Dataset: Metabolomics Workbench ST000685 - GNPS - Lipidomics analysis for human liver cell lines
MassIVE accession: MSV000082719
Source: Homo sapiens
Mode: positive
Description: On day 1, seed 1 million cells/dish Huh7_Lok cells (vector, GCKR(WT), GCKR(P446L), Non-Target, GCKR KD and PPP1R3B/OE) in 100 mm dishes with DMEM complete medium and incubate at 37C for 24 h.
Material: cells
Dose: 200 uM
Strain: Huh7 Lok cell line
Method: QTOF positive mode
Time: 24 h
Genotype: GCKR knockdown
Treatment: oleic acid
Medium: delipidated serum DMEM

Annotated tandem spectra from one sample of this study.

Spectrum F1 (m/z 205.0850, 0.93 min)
[79.0551,6] [C6H7+]
[91.0577,4]
[93.0712,5]
[104.9902,5]
[107.0487,56] [C7H7O+]
[121.0268,4]
[121.0367,13]
[121.0658,6] [C8H9O+]
[135.0798,83] [C9H11O+]
[149.0223,100] [C8H5O3+]
[163.1139,6]
Call: Composition C12H13O3+; not identified further.
Candidates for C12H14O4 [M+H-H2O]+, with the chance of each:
  Monobutyl phthalate, CCCCOC(=O)c1ccccc1C(=O)O, p=0.07
  Diethyl phthalate, CCOC(=O)c1ccccc1C(=O)OCC, p=0.05
  none of these, p=0.88

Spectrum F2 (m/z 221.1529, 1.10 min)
[81.0699,8] [C6H9+]
[119.0515,5]
[123.0447,7] [C7H7O2+]
[133.0645,16] [C9H9O+]
[135.0800,7] [C9H11O+]
[137.0585,6] [C8H9O2+]
[147.0797,11] [C10H11O+]
[151.0747,17] [C9H11O2+]
[161.0970,8] [C11H13O+]
[165.0911,5] [C10H13O2+]
[175.1124,6] [C12H15O+]
[193.1213,6] [C12H17O2+]
[203.1438,4] [C14H19O+]
[221.1527,100] [precursor]
Call: Composition C14H21O2+; not identified further. Class: Organooxygen compounds.

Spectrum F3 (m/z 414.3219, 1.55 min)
[88.1124,26]
[89.0596,4]
[102.1271,5]
[121.0651,14] [C8H9O+]
[133.0841,7]
[165.0901,16] [C10H13O2+]
[209.1163,4] [C12H17O3+]
[271.1532,100] [C14H23O5+]
[365.2626,4]
[376.3213,5]
[397.2945,93] [C23H41O5+]
[397.3287,5]
[414.3234,94] [precursor]
Call: Composition C23H44NO5+; not identified further.

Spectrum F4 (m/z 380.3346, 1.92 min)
[89.0600,6]
[102.1280,56]
[133.0850,7]
[195.1225,16] [C8H19O5+]
[251.0464,18]
[256.9632,8]
[319.1935,10]
[320.1994,27]
[338.2120,19]
[338.9663,16]
[363.1690,5]
[363.3116,100] [C20H43O5+]
[380.3354,28] [precursor]
Call: Composition C20H46NO5+; not identified further. Class: Organooxygen compounds.

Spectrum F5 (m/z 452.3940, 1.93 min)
[89.0608,16]
[133.0847,16]
[151.0942,5]
[177.1118,5]
[239.1490,100] [C10H23O6+]
[434.3350,6]
[435.3662,59] [C24H51O6+]
[452.3938,98] [precursor]
Call: Likely formula C24H50O6 ([M+NH4]+, ion C24H54NO6+). Class: Organooxygen compounds.
Candidates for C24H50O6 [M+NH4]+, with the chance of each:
  CCCCCCCCCCCCCCOCCOCCOCCOCCOCCO, p=0.43
  CCCCCCCCCCCCC(C)OCCOCCOCCOCCOCCO (in silico), p=0.05
  none of these, p=0.52

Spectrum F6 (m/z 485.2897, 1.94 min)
[91.0555,5]
[133.1007,87] [C10H13+]
[171.1165,5]
[485.2886,100] [precursor]
Call: [M+H]+ of C29H40O6; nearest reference CCCc1ccc(C2OC(C(O)CO)C3OC(c4ccc(CCC)cc4)OC(CCC)C3O2)cc1, or a close isomer. Compound class: Benzenoids > Benzene and substituted derivatives.

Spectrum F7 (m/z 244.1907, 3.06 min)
[55.0561,10]
[95.0863,10] [C7H11+]
[107.0866,11]
[121.1006,12] [C9H13+]
[138.1274,12] [C9H16N+]
[163.1467,28]
[173.1317,17] [C13H17+]
[180.1724,13]
[181.1579,22] [C12H21O+]
[208.1690,26] [C13H22NO+]
[209.1536,11] [C13H21O2+]
[226.1795,100] [C13H24NO2+]
[227.1620,29]
[244.1909,39] [precursor]
Call: Composition C13H26NO3+; not identified further. Class: Fatty Acyls.

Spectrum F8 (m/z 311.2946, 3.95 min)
[57.0707,7] [C4H9+]
[71.0856,8] [C5H11+]
[83.0863,12] [C6H11+]
[85.0998,6]
[95.0861,12] [C7H11+]
[109.1042,6]
[149.1307,5]
[208.9277,24]
[239.2380,32] [C16H31O+]
[241.2144,8] [C15H29O2+]
[293.2833,5] [C20H37O+]
[294.1773,5]
[294.1987,6]
[311.2945,100] [precursor]
Call: Composition C20H39O2+; not identified further.

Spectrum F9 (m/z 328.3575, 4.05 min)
[98.9845,5]
[252.9953,2]
[282.3152,25] [C19H40N+]
[310.3083,6]
[310.3460,61] [C21H44N+]
[328.3566,100] [precursor]
Call: Likely formula C21H45NO ([M+H]+, ion C21H46NO+).

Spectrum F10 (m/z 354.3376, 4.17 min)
[57.0705,2] [C4H9+]
[70.0651,1] [C4H8N+]
[84.0443,2] [C4H6NO+]
[88.1102,1]
[98.0606,3] [C5H8NO+]
[103.0755,2] [C5H11O2+]
[199.9664,1]
[324.3240,7] [C21H42NO+]
[326.3478,1]
[336.3256,11] [C22H42NO+]
[336.3636,1]
[337.2210,1]
[337.2342,2]
[354.3376,100] [precursor]
Call: Composition C22H44NO2+; not identified further.

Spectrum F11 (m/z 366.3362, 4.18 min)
[88.1123,100] [C5H14N+]
[110.0597,6] [C6H8NO+]
[348.3263,25] [C23H42NO+]
[366.3375,49] [precursor]
Call: Composition C23H44NO2+; not identified further.
Candidates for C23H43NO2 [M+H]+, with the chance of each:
  N-pentyl-11-[(2S,3R)-3-pentyloxiran-2-yl]undec-9-enamide, CCCCCNC(=O)CCCCCCCC=CCC1OC1CCCCC, p=0.25
  none of these, p=0.75

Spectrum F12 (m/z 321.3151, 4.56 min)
[55.0566,4]
[69.0694,3] [C5H9+]
[81.0699,3] [C6H9+]
[83.0856,5] [C6H11+]
[95.0843,5] [C7H11+]
[104.9922,3]
[121.1015,2] [C9H13+]
[149.0213,3]
[218.9826,3]
[261.2556,2] [C19H33+]
[262.9853,3]
[302.8804,3]
[303.3054,14] [C22H39+]
[321.3149,100] [precursor]
Call: Composition C22H41O+; not identified further.

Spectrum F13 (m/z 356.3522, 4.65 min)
[57.0721,1]
[59.0507,7]
[142.1221,2] [C8H16NO+]
[252.2681,5] [C17H34N+]
[254.2831,12] [C17H36N+]
[270.2779,4] [C17H36NO+]
[296.9517,1]
[298.3096,3] [C19H40NO+]
[304.3089,1]
[338.3401,11] [C22H44NO+]
[338.3772,2]
[339.3278,2]
[339.3432,3]
[356.3524,100] [precursor]
Call: Likely formula C22H45NO2 ([M+H]+, ion C22H46NO2+).

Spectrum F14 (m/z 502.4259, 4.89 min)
[121.0277,4] [C7H5O2+]
[149.0591,15] [C9H9O2+]
[201.1258,3] [C14H17O+]
[219.1369,3] [C14H19O2+]
[282.3137,4] [C19H40N+]
[338.3411,14] [C22H44NO+]
[359.2092,2]
[420.9715,3]
[442.3665,6] [C29H48NO2+]
[456.3835,16] [C30H50NO2+]
[484.4141,51] [C32H54NO2+]
[485.3487,7]
[502.4239,100] [precursor]
Call: Best ion formula, uncertain: C32H56NO3+.

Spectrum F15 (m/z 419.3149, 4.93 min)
[57.0718,6]
[71.0871,15]
[85.1011,10] [C6H13+]
[127.1480,14] [C9H19+]
[149.0227,100] [C8H5O3+]
[275.1623,24] [C17H23O3+]
[293.1750,10] [C17H25O4+]
[419.3159,83] [precursor]
Call: Composition C26H43O4+; not identified further. Class: Benzene and substituted derivatives.

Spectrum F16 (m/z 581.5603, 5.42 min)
[88.1165,11]
[281.2955,5] [C18H37N2+]
[282.2773,26] [C18H36NO+]
[297.2898,6] [C18H37N2O+]
[298.2707,4]
[299.3055,7] [C18H39N2O+]
[308.2949,39] [C20H38NO+]
[309.3246,9] [C20H41N2+]
[310.3121,23] [C20H40NO+]
[325.3189,11] [C20H41N2O+]
[563.5515,93] [C36H71N2O2+]
[581.5609,100] [precursor]
Call: Likely formula C36H72N2O3 ([M+H]+, ion C36H73N2O3+). Class: Fatty Acyls.

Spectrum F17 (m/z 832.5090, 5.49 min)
[184.0725,4]
[207.9974,10] [C3H8NNaO6P+]
[339.2892,1] [C21H39O3+]
[625.5161,3]
[633.4446,1]
[647.5008,11]
[674.4406,1]
[745.4760,4]
[750.5109,1]
[772.4717,1]
[773.5146,2]
[829.7858,1]
[829.8423,1]
[832.5084,100] [precursor]
Call: Likely formula C44H76NO10P ([M+Na]+, ion C44H76NNaO10P+). Class: Glycerophospholipids.

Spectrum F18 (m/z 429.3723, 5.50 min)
[95.0854,2] [C7H11+]
[137.0940,4]
[139.1118,3] [C9H15O+]
[163.1121,3] [C11H15O+]
[165.0900,29] [C10H13O2+]
[177.0863,7]
[185.1139,9]
[191.1034,2]
[201.1258,3] [C14H17O+]
[204.1302,2]
[205.1235,3] [C13H17O2+]
[243.1768,3]
[359.2926,5] [C24H39O2+]
[429.3735,100] [precursor]
Call: Composition C29H49O2+; not identified further.

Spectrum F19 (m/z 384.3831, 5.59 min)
[59.0513,7]
[142.1226,2] [C8H16NO+]
[280.2996,4] [C19H38N+]
[282.3160,11] [C19H40N+]
[296.2935,1] [C19H38NO+]
[296.3319,1] [C20H42N+]
[298.3109,6] [C19H40NO+]
[326.3420,3] [C21H44NO+]
[366.3735,13] [C24H48NO+]
[384.3846,100] [precursor]
Call: Composition C24H50NO2+; not identified further.

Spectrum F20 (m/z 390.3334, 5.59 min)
[149.0228,29]
[167.0323,4]
[320.2917,49] [C19H39NNaO+]
[349.0581,2]
[373.2893,3]
[390.3361,100] [precursor]
Call: Composition C23H45NNaO2+; not identified further. Another ion of the same compound would help confirm this.

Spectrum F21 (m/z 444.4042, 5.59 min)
[57.0738,6]
[71.0864,6] [C5H11+]
[121.1018,13] [C9H13+]
[139.1115,24] [C9H15O+]
[185.1165,100] [C10H17O3+]
[203.1285,24] [C10H19O4+]
[297.2433,20]
[300.3302,13]
[315.2520,32] [C18H35O4+]
[426.4217,9]
[427.3799,92] [C26H51O4+]
Call: Composition C26H54NO4+; not identified further. Class: Fatty Acyls.

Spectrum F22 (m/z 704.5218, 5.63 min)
[184.0729,47] [C5H15NO4P+]
[704.5233,100] [precursor]
Call: Likely formula C38H74NO8P ([M+H]+, ion C38H75NO8P+). Class: Glycerophospholipids.

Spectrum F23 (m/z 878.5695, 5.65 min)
[184.0726,13] [C5H15NO4P+]
[313.2735,3] [C19H37O3+]
[601.5192,44] [C39H69O4+]
[860.6074,3]
[861.5516,8] [C45H82O13P+]
[878.5714,100] [precursor]
Call: Composition C45H85NO13P+; not identified further. Class: Glycerophospholipids.

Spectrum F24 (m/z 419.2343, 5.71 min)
[57.0726,6]
[71.0874,20]
[127.1511,5]
[149.0216,58]
[153.0686,5] [C12H9+]
[251.0468,72] [C12H12O4P+]
[275.1650,10]
[298.8954,5]
[298.9467,5]
[307.1082,73] [C16H20O4P+]
[363.1706,97] [C20H28O4P+]
[363.1934,5]
[363.3351,11]
[419.2349,100] [precursor]
Call: Composition C24H36O4P+; not identified further. Class: Organic phosphoric acids and derivatives. May be an in-source fragment.

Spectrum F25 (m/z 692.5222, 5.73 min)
[184.0721,56] [C5H15NO4P+]
[185.0766,6]
[301.1467,3]
[413.2656,7] [C19H42O7P+]
[414.2669,8]
[692.5225,100] [precursor]
Call: Level 3: PC 29:0 | C37H74NO8P | [M+H]+.

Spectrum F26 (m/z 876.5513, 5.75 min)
[671.5002,1]
[693.4846,18]
[817.4777,14] [C47H71NaO8P+]
[876.5521,100] [precursor]
Call: Likely formula C50H80NO8P ([M+Na]+, ion C50H80NNaO8P+). Class: Glycerophospholipids.

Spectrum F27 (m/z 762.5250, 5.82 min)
[542.4893,7]
[577.5201,100] [C37H69O4+]
[621.4880,21]
[762.5233,76] [precursor]
Call: PS 34:1, C40H76NO10P, [M+H]+; phosphatidylserine by its class-specific fragments.

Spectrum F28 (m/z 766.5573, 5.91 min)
[184.0739,14]
[561.4883,5]
[577.5181,100] [C37H69O4+]
[583.4685,11]
[625.5113,8] [C34H74O7P+]
[707.4587,13]
[725.5629,6]
[749.5359,13] [C40H78O10P+]
Call: Level 3: PG 34:1 | C40H77O10P | [M+NH4]+.

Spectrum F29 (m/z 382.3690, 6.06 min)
[57.0787,3]
[58.0666,1]
[147.1160,5] [C11H15+]
[149.0261,3]
[268.3033,2]
[280.9272,2]
[282.3145,25] [C19H40N+]
[296.3315,5] [C20H42N+]
[301.1339,6]
[308.3364,3]
[323.0043,1]
[326.3399,13] [C21H44NO+]
[340.3568,18] [C22H46NO+]
[382.3666,100] [precursor]
Call: Composition C24H48NO2+; not identified further.

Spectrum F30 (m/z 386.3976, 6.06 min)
[58.0674,3]
[133.0992,2]
[267.1591,1]
[282.3149,18] [C19H40N+]
[284.3303,33] [C19H42N+]
[300.3257,25] [C19H42NO+]
[327.0728,2]
[368.3534,6]
[368.3887,33] [C24H50NO+]
[369.3501,7]
[369.3946,2]
[386.3994,100] [precursor]
Call: Composition C24H52NO2+; not identified further.

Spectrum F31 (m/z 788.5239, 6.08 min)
[184.0724,7] [C5H15NO4P+]
[603.5339,51] [C39H71O4+]
[647.5014,41] [C43H67O4+]
[728.5195,3]
[728.5729,4]
[730.5320,2]
[788.5295,100] [precursor]
Call: Formula only (level 4): ion C45H75NO8P+; adduct uncertain.

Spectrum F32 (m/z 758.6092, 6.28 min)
[125.0001,7] [C2H6O4P+]
[184.0732,100] [C5H15NO4P+]
[756.1287,10]
Call: Precursor ion composition C43H85NO7P+; no structure assigned.

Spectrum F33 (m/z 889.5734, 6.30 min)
[184.0737,6]
[341.3041,10] [C21H41O3+]
[629.5498,100] [C41H73O4+]
[758.5691,4]
[889.5768,27] [precursor]
Call: Likely formula C47H85O13P ([M+H]+, ion C47H86O13P+). Class: Glycerophospholipids.
